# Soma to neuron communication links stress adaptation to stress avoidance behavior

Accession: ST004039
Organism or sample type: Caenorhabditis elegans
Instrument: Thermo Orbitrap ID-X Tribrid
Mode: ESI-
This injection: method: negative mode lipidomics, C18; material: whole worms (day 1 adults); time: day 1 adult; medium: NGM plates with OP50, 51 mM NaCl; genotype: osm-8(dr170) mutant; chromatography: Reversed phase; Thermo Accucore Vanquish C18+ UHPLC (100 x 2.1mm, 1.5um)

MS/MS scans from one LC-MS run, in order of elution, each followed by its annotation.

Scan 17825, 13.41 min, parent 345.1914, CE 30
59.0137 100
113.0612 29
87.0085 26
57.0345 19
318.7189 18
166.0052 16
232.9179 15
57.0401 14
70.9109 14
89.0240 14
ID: The ion is C17H29O7-. Confidence 0.98.
Peaks:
113.0612 C6H9O2-
89.0240 C3H5O3-
87.0085 C3H3O3-
59.0137 C2H3O2-
57.0345 C3H5O-

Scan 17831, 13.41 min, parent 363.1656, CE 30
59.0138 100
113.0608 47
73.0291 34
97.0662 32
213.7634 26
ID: The ion is C16H27O9-. Confidence 0.94.
Peaks:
113.0608 C6H9O2-
97.0662 C6H9O-
73.0291 C3H5O2-
59.0138 C2H3O2-

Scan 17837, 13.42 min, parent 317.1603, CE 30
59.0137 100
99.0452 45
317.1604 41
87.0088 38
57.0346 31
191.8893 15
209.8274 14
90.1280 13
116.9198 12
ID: The ion is C15H25O7-. Confidence 0.94.
Peaks:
317.1604 C15H25O7- (precursor)
99.0452 C5H7O2-
87.0088 C3H3O3-
59.0137 C2H3O2-
57.0346 C3H5O-

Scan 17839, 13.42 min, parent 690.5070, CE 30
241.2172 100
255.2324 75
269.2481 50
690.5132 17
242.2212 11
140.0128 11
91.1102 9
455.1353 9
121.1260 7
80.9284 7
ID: Fragments are those of a phosphatidylethanolamine. Mass fits PE 32:0, C37H74NO8P, as [M-H]-.
Peaks:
690.5132 C37H73NO8P- (precursor)
269.2481 C17H33O2-
255.2324 C16H31O2-
241.2172 C15H29O2-
140.0128 C2H7NO4P-

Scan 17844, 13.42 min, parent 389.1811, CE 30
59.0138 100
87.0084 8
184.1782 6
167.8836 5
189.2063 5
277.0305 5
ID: The ion is C18H29O9-. Confidence 0.97.
Peaks:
87.0084 C3H3O3-
59.0138 C2H3O2-
